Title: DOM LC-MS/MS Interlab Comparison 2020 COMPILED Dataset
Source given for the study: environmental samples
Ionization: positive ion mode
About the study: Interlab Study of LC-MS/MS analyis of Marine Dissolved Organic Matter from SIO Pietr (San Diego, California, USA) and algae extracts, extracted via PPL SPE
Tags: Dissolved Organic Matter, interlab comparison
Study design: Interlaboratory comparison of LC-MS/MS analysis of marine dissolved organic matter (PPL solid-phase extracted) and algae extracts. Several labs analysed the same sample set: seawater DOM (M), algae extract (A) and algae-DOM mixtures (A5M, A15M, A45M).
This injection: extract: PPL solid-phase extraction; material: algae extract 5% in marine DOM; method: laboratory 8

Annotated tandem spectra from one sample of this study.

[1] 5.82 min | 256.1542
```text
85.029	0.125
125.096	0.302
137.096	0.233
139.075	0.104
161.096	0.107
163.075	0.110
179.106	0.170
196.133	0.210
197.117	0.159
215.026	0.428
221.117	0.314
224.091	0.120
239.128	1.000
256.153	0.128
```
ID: Composition C13H22NO4+; not identified further.
Fragment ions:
85.029 C4H5O2+
125.096 C8H13O+
137.096 C9H13O+
139.075 C8H11O2+
161.096 C11H13O+
163.075 C10H11O2+
179.106 C11H15O2+
196.133 C11H18NO2+
197.117 C11H17O3+
221.117 C13H17O3+
239.128 C13H19O4+
256.153 C13H22NO4+ precursor

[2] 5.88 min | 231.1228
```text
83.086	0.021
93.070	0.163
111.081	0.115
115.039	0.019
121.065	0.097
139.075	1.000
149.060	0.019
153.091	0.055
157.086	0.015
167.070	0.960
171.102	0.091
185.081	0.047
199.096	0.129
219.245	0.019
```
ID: Likely formula C11H18O5 ([M+H]+, ion C11H19O5+).
Chance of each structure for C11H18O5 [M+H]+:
dimethyl 4-oxononanedioate, COC(=O)CCCCC(=O)CCC(=O)OC 18%
not listed 82%
Fragment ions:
93.070 C7H9+
111.081 C7H11O+
121.065 C8H9O+
139.075 C8H11O2+
153.091 C9H13O2+
167.070 C9H11O3+
171.102 C9H15O3+
185.081 C9H13O4+
199.096 C10H15O4+

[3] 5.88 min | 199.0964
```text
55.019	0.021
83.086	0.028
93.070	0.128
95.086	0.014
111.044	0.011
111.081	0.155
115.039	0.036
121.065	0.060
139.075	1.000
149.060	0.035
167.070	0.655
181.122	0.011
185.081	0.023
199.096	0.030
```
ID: Composition C10H15O4+; not identified further.
Fragment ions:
93.070 C7H9+
111.081 C7H11O+
121.065 C8H9O+
139.075 C8H11O2+
167.070 C9H11O3+
199.096 C10H15O4+ precursor

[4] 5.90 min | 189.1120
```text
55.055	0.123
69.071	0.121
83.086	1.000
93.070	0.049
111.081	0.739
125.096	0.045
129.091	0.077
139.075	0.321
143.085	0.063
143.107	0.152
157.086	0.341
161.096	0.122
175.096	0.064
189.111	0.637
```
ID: Composition C9H17O4+; not identified further.
Fragment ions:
55.055 C4H7+
69.071 C5H9+
83.086 C6H11+
93.070 C7H9+
111.081 C7H11O+
125.096 C8H13O+
129.091 C7H13O2+
139.075 C8H11O2+
143.107 C8H15O2+
157.086 C8H13O3+
175.096 C8H15O4+
189.111 C9H17O4+ precursor

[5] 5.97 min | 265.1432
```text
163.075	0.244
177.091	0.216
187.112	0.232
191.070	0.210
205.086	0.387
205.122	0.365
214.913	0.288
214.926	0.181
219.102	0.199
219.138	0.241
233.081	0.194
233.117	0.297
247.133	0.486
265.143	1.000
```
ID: Composition C15H21O4+; not identified further.
Fragment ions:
163.075 C10H11O2+
177.091 C11H13O2+
187.112 C13H15O+
191.070 C11H11O3+
205.086 C12H13O3+
205.122 C13H17O2+
219.102 C13H15O3+
219.138 C14H19O2+
233.117 C14H17O3+
247.133 C15H19O3+
265.143 C15H21O4+ precursor

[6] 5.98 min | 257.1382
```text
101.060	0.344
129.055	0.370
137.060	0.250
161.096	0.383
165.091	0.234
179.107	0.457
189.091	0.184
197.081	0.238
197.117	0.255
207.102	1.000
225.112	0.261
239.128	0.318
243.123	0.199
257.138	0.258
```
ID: Likely formula C13H20O5 ([M+H]+, ion C13H21O5+).
Fragment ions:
101.060 C5H9O2+
129.055 C6H9O3+
137.060 C8H9O2+
161.096 C11H13O+
165.091 C10H13O2+
179.107 C11H15O2+
189.091 C12H13O2+
197.081 C10H13O4+
197.117 C11H17O3+
207.102 C12H15O3+
225.112 C12H17O4+
239.128 C13H19O4+
243.123 C12H19O5+
257.138 C13H21O5+ precursor

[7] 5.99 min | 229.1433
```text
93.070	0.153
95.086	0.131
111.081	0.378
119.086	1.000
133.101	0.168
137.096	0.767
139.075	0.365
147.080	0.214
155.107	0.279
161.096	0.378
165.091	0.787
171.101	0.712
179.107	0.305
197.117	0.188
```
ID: Likely formula C12H20O4 ([M+H]+, ion C12H21O4+).
Fragment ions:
93.070 C7H9+
95.086 C7H11+
111.081 C7H11O+
119.086 C9H11+
133.101 C10H13+
137.096 C9H13O+
139.075 C8H11O2+
147.080 C10H11O+
155.107 C9H15O2+
161.096 C11H13O+
165.091 C10H13O2+
171.101 C9H15O3+
179.107 C11H15O2+
197.117 C11H17O3+

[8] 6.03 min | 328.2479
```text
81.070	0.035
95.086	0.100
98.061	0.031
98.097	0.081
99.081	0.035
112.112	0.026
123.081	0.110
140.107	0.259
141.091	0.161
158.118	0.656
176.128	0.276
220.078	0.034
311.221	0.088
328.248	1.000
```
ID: C18H33NO4, [M+H]+: CC(C)CC1NC(=O)CCCCCCCC(C)OC(=O)CC1O or an isomer (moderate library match).
Fragment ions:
112.112 C7H14N+
123.081 C8H11O+
140.107 C8H14NO+
158.118 C8H16NO2+
176.128 C8H18NO3+
328.248 C18H34NO4+ precursor

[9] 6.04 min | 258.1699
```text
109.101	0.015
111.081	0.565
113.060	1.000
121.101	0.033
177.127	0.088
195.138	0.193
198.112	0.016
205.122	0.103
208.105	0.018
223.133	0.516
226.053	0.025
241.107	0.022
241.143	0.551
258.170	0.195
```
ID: Composition C13H24NO4+; not identified further. Likely class: Lactones.
Fragment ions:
111.081 C7H11O+
113.060 C6H9O2+
177.127 C12H17O+
195.138 C12H19O2+
205.122 C13H17O2+
223.133 C13H19O3+
241.143 C13H21O4+
258.170 C13H24NO4+ precursor

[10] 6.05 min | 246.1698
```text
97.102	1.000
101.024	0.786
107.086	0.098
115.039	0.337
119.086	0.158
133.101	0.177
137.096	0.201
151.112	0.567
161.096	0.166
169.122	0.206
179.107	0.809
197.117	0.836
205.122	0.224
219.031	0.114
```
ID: Composition C12H24NO4+; not identified further.
Fragment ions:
97.102 C7H13+
101.024 C4H5O3+
107.086 C8H11+
115.039 C5H7O3+
119.086 C9H11+
133.101 C10H13+
137.096 C9H13O+
151.112 C10H15O+
161.096 C11H13O+
169.122 C10H17O2+
179.107 C11H15O2+
197.117 C11H17O3+

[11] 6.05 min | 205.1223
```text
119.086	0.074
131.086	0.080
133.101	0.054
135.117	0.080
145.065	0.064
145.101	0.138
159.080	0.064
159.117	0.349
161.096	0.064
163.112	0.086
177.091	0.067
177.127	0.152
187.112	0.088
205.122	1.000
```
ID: Composition C13H17O2+; not identified further.
Fragment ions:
119.086 C9H11+
131.086 C10H11+
133.101 C10H13+
135.117 C10H15+
145.065 C10H9O+
145.101 C11H13+
159.080 C11H11O+
159.117 C12H15+
161.096 C11H13O+
163.112 C11H15O+
177.091 C11H13O2+
177.127 C12H17O+
187.112 C13H15O+
205.122 C13H17O2+ precursor

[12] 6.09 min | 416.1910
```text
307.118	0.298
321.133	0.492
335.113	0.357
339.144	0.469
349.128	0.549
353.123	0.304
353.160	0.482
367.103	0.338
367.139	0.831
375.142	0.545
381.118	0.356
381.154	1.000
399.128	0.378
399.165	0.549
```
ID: Likely formula C19H26O9 ([M+NH4]+, ion C19H30NO9+).
Fragment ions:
307.118 C16H19O6+
321.133 C17H21O6+
335.113 C17H19O7+
339.144 C17H23O7+
349.128 C18H21O7+
353.123 C17H21O8+
353.160 C18H25O7+
367.139 C18H23O8+
381.154 C19H25O8+
399.165 C19H27O9+
